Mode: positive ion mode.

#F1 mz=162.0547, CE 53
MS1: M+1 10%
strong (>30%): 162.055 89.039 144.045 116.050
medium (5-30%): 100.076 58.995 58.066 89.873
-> The ion is C9H8NO2+. Confidence 1.00. Elutes at 5.5 min.
Fragment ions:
- 89.039 C7H5+
- 116.050 C8H6N+
- 144.045 C9H6NO+
- 162.055 precursor

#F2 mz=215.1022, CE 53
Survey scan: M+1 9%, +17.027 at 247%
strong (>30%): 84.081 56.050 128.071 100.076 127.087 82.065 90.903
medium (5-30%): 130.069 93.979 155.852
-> The ion is C9H15N2O4+. Confidence 1.00. Elutes at 5.5 min.
Fragment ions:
- 56.050 C3H6N+
- 82.065 C5H8N+
- 84.081 C5H10N+
- 100.076 C5H10NO+
- 127.087 C6H11N2O+
- 128.071 C6H10NO2+

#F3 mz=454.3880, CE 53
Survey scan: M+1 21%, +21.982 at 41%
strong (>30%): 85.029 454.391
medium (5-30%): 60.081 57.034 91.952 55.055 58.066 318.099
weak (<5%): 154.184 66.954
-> The ion is C27H52NO4+. Class: Fatty Acyls. Confidence 1.00. Elutes at 5.6 min.
Fragment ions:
- 55.055 C4H7+
- 57.034 C3H5O+
- 58.066 C3H8N+
- 60.081 C3H10N+
- 85.029 C4H5O2+
- 454.391 precursor

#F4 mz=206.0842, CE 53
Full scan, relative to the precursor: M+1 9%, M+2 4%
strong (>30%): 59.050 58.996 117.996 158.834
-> The ion is C8H16NO3S+. Confidence 0.90. Elutes at 5.6 min.
Fragment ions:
- 58.996 C2H3S+
- 59.050 C3H7O+
- 117.996 C3H4NO2S+
Candidates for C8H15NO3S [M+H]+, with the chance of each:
- N-Acetyl-S-propyl-cysteine, CCCSCC(NC(C)=O)C(=O)O (35%)
- not listed (65%)

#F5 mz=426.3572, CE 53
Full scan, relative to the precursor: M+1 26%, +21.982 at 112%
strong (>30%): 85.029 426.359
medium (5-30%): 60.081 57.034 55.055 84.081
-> [M+H]+ of CAR 18:1, C25H47NO4; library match, given at the level the spectrum supports. Elutes at 5.6 min.
Fragment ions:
- 55.055 C4H7+
- 57.034 C3H5O+
- 60.081 C3H10N+
- 85.029 C4H5O2+
- 426.359 precursor

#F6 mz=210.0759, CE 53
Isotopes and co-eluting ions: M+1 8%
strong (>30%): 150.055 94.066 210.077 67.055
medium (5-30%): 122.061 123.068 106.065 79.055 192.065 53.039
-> The ion is C10H12NO4+. Confidence 1.00. Elutes at 5.6 min.
Fragment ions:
- 53.039 C4H5+
- 67.055 C5H7+
- 79.055 C6H7+
- 94.066 C6H8N+
- 106.065 C7H8N+
- 122.061 C7H8NO+
- 123.068 C7H9NO+•
- 150.055 C8H8NO2+
- 210.077 precursor

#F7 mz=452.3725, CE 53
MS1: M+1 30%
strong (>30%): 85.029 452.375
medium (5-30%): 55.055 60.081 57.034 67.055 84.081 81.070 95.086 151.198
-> The ion is C27H50NO4+. Confidence 1.00. Elutes at 5.7 min.
Fragment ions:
- 55.055 C4H7+
- 57.034 C3H5O+
- 60.081 C3H10N+
- 67.055 C5H7+
- 81.070 C6H9+
- 84.081 C5H10N+
- 85.029 C4H5O2+
- 95.086 C7H11+
- 452.375 precursor

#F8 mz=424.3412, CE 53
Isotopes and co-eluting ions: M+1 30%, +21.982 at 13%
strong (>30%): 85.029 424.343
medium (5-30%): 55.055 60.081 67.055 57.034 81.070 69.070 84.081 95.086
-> The ion is C25H46NO4+. Confidence 1.00. Elutes at 5.7 min.
Fragment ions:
- 55.055 C4H7+
- 57.034 C3H5O+
- 60.081 C3H10N+
- 67.055 C5H7+
- 69.070 C5H9+
- 81.070 C6H9+
- 84.081 C5H10N+
- 85.029 C4H5O2+
- 95.086 C7H11+
- 424.343 precursor

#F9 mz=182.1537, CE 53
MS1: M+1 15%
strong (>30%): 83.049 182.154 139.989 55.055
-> The ion is C11H20NO+. Confidence 0.98. Elutes at 5.7 min.
Fragment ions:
- 55.055 C4H7+
- 83.049 C5H7O+
- 182.154 precursor

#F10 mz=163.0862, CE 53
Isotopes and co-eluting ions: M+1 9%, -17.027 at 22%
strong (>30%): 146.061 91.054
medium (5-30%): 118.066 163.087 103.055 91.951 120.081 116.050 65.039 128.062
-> The ion is C9H11N2O+. Confidence 1.00. Elutes at 5.7 min.
Fragment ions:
- 65.039 C5H5+
- 91.054 C7H7+
- 103.055 C8H7+
- 116.050 C8H6N+
- 118.066 C8H8N+
- 120.081 C8H10N+
- 146.061 C9H8NO+
- 163.087 precursor

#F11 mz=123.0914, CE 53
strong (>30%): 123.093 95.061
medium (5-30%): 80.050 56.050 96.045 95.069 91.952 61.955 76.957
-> Ion C7H11N2+, likely [M+H]+ of C7H10N2; structure open. Confidence 0.94. Elutes at 5.7 min.
Fragment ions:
- 56.050 C3H6N+
- 80.050 C5H6N+
- 95.061 C5H7N2+
- 123.093 precursor

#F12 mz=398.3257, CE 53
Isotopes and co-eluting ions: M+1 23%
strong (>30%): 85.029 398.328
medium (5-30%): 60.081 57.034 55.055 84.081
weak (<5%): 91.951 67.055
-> The ion is C23H44NO4+. Confidence 1.00. Elutes at 5.8 min.
Fragment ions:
- 55.055 C4H7+
- 57.034 C3H5O+
- 60.081 C3H10N+
- 67.055 C5H7+
- 84.081 C5H10N+
- 85.029 C4H5O2+
- 398.328 precursor

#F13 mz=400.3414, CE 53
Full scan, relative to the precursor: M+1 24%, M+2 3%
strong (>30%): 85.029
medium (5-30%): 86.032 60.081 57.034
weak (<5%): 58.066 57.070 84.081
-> The ion is C23H46NO4+. Confidence 1.00. Elutes at 5.8 min.
Fragment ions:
- 57.034 C3H5O+
- 57.070 C4H9+
- 58.066 C3H8N+
- 60.081 C3H10N+
- 84.081 C5H10N+
- 85.029 C4H5O2+

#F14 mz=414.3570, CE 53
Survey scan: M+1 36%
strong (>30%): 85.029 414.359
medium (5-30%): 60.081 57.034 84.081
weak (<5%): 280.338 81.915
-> The ion is C24H48NO4+. Confidence 1.00. Elutes at 5.8 min.
Fragment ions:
- 57.034 C3H5O+
- 60.081 C3H10N+
- 84.081 C5H10N+
- 85.029 C4H5O2+
- 414.359 precursor

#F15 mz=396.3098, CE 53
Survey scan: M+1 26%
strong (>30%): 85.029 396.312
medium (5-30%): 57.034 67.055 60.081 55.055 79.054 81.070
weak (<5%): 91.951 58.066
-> The ion is C23H42NO4+. Confidence 1.00. Elutes at 5.9 min.
Fragment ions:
- 55.055 C4H7+
- 57.034 C3H5O+
- 58.066 C3H8N+
- 60.081 C3H10N+
- 67.055 C5H7+
- 79.054 C6H7+
- 81.070 C6H9+
- 85.029 C4H5O2+
- 396.312 precursor

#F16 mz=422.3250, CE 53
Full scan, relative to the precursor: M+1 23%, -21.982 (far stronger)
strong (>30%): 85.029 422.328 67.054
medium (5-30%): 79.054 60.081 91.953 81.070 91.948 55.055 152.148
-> The ion is C25H44NO4+. Class: Fatty Acyls. Confidence 0.94. Elutes at 5.9 min.
Fragment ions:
- 55.055 C4H7+
- 60.081 C3H10N+
- 67.054 C5H7+
- 79.054 C6H7+
- 81.070 C6H9+
- 85.029 C4H5O2+
- 422.328 precursor

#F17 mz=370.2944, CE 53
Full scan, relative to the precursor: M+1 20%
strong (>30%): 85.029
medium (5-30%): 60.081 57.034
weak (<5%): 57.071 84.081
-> The ion is C21H40NO4+. Class: Fatty Acyls. Confidence 1.00. Elutes at 5.9 min.
Fragment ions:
- 57.034 C3H5O+
- 57.071 C4H9+
- 60.081 C3H10N+
- 84.081 C5H10N+
- 85.029 C4H5O2+

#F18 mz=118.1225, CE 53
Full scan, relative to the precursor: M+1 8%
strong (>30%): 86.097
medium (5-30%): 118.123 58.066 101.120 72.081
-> The ion is C6H16NO+. Confidence 1.00. Elutes at 6.0 min.
Fragment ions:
- 58.066 C3H8N+
- 72.081 C4H10N+
- 86.097 C5H12N+
- 118.123 precursor

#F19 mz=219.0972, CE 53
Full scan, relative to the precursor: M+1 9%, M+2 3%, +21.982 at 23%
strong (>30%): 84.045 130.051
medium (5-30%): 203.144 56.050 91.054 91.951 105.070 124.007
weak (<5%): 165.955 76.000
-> Ion C8H15N2O5+, likely [M+H]+ of C8H14N2O5; structure open. Confidence 0.98. Elutes at 6.0 min.
Fragment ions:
- 56.050 C3H6N+
- 84.045 C4H6NO+
- 91.054 C7H7+
- 130.051 C5H8NO3+
Candidates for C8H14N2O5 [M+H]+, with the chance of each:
- Alanine glutamate, CC(N)C(=O)NC(CCC(=O)O)C(=O)O (30%)
- CC(NC(=O)CCC(N)C(=O)O)C(=O)O (13%)
- N-lactoylglutamine, CC(O)C(=O)NC(CCC(N)=O)C(=O)O (6%)
- not listed (51%)

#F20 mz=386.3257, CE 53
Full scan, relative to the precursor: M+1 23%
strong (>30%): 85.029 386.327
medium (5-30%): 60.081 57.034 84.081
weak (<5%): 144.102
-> The ion is C22H44NO4+. Confidence 1.00. Elutes at 6.0 min.
Fragment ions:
- 57.034 C3H5O+
- 60.081 C3H10N+
- 84.081 C5H10N+
- 85.029 C4H5O2+
- 144.102 C7H14NO2+
- 386.327 precursor

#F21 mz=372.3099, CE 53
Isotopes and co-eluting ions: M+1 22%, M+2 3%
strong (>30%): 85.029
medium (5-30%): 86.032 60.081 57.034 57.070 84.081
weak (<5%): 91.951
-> [M+H]+ of C21H41NO4. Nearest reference: CAR 14:0; the fit is partial. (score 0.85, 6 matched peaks). Elutes at 6.0 min.
Fragment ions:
- 57.034 C3H5O+
- 57.070 C4H9+
- 60.081 C3H10N+
- 85.029 C4H5O2+

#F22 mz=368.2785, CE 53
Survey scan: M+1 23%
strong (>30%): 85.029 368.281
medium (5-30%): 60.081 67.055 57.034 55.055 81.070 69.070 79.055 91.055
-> The ion is C21H38NO4+. Class: Fatty Acyls. Confidence 1.00. Elutes at 6.0 min.
Fragment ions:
- 55.055 C4H7+
- 57.034 C3H5O+
- 60.081 C3H10N+
- 67.055 C5H7+
- 69.070 C5H9+
- 79.055 C6H7+
- 81.070 C6H9+
- 85.029 C4H5O2+
- 91.055 C7H7+
- 368.281 precursor

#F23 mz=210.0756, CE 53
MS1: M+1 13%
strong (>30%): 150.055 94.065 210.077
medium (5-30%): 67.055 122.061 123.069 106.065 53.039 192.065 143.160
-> Ion C10H12NO4+, likely [M+H]+ of C10H11NO4; structure open. Confidence 0.87. Elutes at 6.0 min.
Fragment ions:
- 53.039 C4H5+
- 67.055 C5H7+
- 94.065 C6H8N+
- 106.065 C7H8N+
- 122.061 C7H8NO+
- 123.069 C7H9NO+•
- 150.055 C8H8NO2+
- 192.065 C10H10NO3+
- 210.077 precursor
Candidates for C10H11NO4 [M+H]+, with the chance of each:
- (4-formyl-5-hydroxy-6-methyl-3-pyridinyl)methyl acetate, CC(=O)OCc1cnc(C)c(O)c1C=O (in silico) (17%)
- 3-(4-formyl-5-hydroxy-6-methyl-3-pyridinyl)propanoic acid, Cc1ncc(CCC(=O)O)c(C=O)c1O (5%)
- not listed (78%)

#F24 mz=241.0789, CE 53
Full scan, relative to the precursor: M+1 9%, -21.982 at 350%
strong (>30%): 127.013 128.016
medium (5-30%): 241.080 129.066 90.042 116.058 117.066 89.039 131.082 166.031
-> Ion C8H14N2NaO5+, likely [M+Na]+ of C8H14N2O5; structure open. Class: Carboxylic acids and derivatives. This ion alone may not settle the call. Confidence 0.92. Elutes at 6.1 min.
Fragment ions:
- 89.039 C7H5+
- 117.066 C4H9N2O2+
- 127.013 C2H4N2NaO3+
- 129.066 C5H9N2O2+
- 131.082 C5H11N2O2+
- 241.080 precursor

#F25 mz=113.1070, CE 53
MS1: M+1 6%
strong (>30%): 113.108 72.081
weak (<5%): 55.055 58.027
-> The ion is C6H13N2+. Confidence 1.00. Elutes at 6.1 min.
Fragment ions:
- 55.055 C4H7+
- 72.081 C4H10N+
- 113.108 precursor

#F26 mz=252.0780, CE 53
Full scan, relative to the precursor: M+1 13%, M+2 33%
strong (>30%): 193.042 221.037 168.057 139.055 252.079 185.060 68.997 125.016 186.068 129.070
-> Ion C13H15ClNO2+, likely [M+H]+ of C13H14ClNO2; structure open. Confidence 0.95. Elutes at 6.2 min.
Fragment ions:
- 68.997 C3HO2+
- 125.016 C7H6Cl+
- 129.070 C10H9+
- 139.055 C11H7+
- 168.057 C9H11ClN+
- 185.060 C9H12ClNO+•
- 186.068 C9H13ClNO+
- 193.042 C11H10ClO+
- 221.037 C12H10ClO2+
- 252.079 precursor

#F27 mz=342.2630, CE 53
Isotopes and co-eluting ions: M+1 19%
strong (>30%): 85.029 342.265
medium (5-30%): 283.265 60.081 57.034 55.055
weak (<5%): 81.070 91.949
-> The ion is C19H36NO4+. Class: Fatty Acyls. Confidence 1.00. Elutes at 6.2 min.
Fragment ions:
- 55.055 C4H7+
- 57.034 C3H5O+
- 60.081 C3H10N+
- 81.070 C6H9+
- 85.029 C4H5O2+
- 283.265 C18H35O2+
- 342.265 precursor

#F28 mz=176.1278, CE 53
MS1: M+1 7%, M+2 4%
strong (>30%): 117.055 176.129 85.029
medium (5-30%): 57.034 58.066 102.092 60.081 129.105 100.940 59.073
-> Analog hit: Carnitine | C[N+](C)(C)CC(O)CC(=O)[O-] | [M+H]+ | delta +14.0157 | +CH2. Likely C8H17NO3, observed as [M+H]+. Likely change: one more CH2 (methylated form or homolog). The formula is firmer than the structure. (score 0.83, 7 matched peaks). Elutes at 6.2 min.
Fragment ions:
- 57.034 C3H5O+
- 58.066 C3H8N+
- 60.081 C3H10N+
- 85.029 C4H5O2+
- 102.092 C5H12NO+
- 117.055 C5H9O3+
- 176.129 precursor

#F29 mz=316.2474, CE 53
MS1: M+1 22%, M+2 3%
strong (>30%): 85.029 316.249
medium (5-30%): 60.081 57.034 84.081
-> Lipid CAR 10:0 (C17H33NO4, [M+H]+), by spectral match. Elutes at 6.3 min.
Fragment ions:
- 57.034 C3H5O+
- 60.081 C3H10N+
- 84.081 C5H10N+
- 85.029 C4H5O2+
- 316.249 precursor

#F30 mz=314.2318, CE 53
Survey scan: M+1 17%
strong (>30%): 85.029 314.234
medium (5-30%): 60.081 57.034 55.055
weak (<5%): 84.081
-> The ion is C17H32NO4+. Class: Fatty Acyls. Confidence 1.00. Elutes at 6.4 min.
Fragment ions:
- 55.055 C4H7+
- 57.034 C3H5O+
- 60.081 C3H10N+
- 84.081 C5H10N+
- 85.029 C4H5O2+
- 314.234 precursor

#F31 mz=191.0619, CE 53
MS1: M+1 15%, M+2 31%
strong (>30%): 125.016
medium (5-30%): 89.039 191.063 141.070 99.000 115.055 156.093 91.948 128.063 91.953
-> The ion is C12H12Cl+. Confidence 0.96. Elutes at 6.4 min.
Fragment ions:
- 89.039 C7H5+
- 99.000 C5H4Cl+
- 115.055 C9H7+
- 125.016 C7H6Cl+
- 141.070 C11H9+
- 156.093 C12H12+•
- 191.063 precursor

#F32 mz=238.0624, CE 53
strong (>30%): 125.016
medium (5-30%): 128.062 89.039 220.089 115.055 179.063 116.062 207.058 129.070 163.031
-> The ion is C12H13ClNO2+. Confidence 0.95. Elutes at 6.5 min.
Fragment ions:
- 89.039 C7H5+
- 115.055 C9H7+
- 125.016 C7H6Cl+
- 128.062 C10H8+•
- 129.070 C10H9+
- 163.031 C10H8Cl+
- 179.063 C11H12Cl+

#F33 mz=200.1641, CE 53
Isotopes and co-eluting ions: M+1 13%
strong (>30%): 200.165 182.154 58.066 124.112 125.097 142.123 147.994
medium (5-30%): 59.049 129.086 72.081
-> Ion formula probably C11H22NO2+. Confidence 0.86. Elutes at 6.5 min.
Fragment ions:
- 58.066 C3H8N+
- 59.049 C3H7O+
- 72.081 C4H10N+
- 124.112 C8H14N+
- 125.097 C8H13O+
- 142.123 C8H16NO+
- 182.154 C11H20NO+
- 200.165 precursor

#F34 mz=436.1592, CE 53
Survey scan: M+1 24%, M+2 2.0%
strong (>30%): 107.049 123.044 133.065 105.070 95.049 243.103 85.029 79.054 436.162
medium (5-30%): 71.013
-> Ion C21H26NO9+, likely [M+NH4]+ of C21H22O9; structure open. Class: Isoflavonoids. Confidence 0.98. Elutes at 6.6 min.
Fragment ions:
- 71.013 C3H3O2+
- 79.054 C6H7+
- 85.029 C4H5O2+
- 95.049 C6H7O+
- 105.070 C8H9+
- 107.049 C7H7O+
- 123.044 C7H7O2+
- 133.065 C9H9O+
- 243.103 C15H15O3+
- 436.162 precursor
Candidates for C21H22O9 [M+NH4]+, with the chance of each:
- Equol 7-O-glucuronide, O=C(O)C1OC(Oc2ccc3c(c2)OCC(c2ccc(O)cc2)C3)C(O)C(O)C1O (33%)
- Equol 4'-O-glucuronide, O=C(O)C1OC(Oc2ccc(C3COc4cc(O)ccc4C3)cc2)C(O)C(O)C1O (6%)
- not listed (61%)

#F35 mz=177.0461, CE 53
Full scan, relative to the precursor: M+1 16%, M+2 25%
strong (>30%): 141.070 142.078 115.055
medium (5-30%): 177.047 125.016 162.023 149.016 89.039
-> The ion is C11H10Cl+. Possibly formed in the source. Confidence 0.99. Elutes at 6.6 min.
Fragment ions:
- 89.039 C7H5+
- 115.055 C9H7+
- 125.016 C7H6Cl+
- 141.070 C11H9+
- 142.078 C11H10+•
- 149.016 C9H6Cl+
- 177.047 precursor

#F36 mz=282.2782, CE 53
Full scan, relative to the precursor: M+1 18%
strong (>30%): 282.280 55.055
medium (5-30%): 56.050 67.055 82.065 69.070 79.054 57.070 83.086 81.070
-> The ion is C18H36NO+. Confidence 1.00. Elutes at 6.7 min.
Fragment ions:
- 55.055 C4H7+
- 56.050 C3H6N+
- 57.070 C4H9+
- 67.055 C5H7+
- 69.070 C5H9+
- 79.054 C6H7+
- 81.070 C6H9+
- 82.065 C5H8N+
- 83.086 C6H11+
- 282.280 precursor

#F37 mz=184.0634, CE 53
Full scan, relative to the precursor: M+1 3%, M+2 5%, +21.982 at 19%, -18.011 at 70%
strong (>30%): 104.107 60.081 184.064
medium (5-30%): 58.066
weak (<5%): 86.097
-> The ion is C5H14NO4S+. Confidence 1.00. Elutes at 6.7 min.
Fragment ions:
- 58.066 C3H8N+
- 60.081 C3H10N+
- 86.097 C5H12N+
- 104.107 C5H14NO+
- 184.064 precursor

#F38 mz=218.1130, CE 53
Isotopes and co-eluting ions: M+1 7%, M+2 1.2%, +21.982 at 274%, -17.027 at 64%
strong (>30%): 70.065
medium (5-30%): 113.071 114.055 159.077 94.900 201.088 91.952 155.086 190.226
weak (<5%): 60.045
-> [M+H]+ of C8H15N3O4. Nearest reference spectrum Acetylcitrulline, CC(O)=NC(CCCNC(=N)O)C(=O)O; the fit is partial, so an isomer is as likely. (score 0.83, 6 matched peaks). Elutes at 6.7 min.
Fragment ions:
- 60.045 C2H6NO+
- 70.065 C4H8N+
- 113.071 C5H9N2O+
- 114.055 C5H8NO2+
- 159.077 C6H11N2O3+
- 201.088 C8H13N2O4+

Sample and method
Source: Rattus norvegicus
Instrument: Thermo Q Exactive Orbitrap
Time: 3 weeks treatment
Treatment: fluoxetine
Material: serum
Health: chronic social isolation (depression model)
Dose: 15 mg/kg/day
Sample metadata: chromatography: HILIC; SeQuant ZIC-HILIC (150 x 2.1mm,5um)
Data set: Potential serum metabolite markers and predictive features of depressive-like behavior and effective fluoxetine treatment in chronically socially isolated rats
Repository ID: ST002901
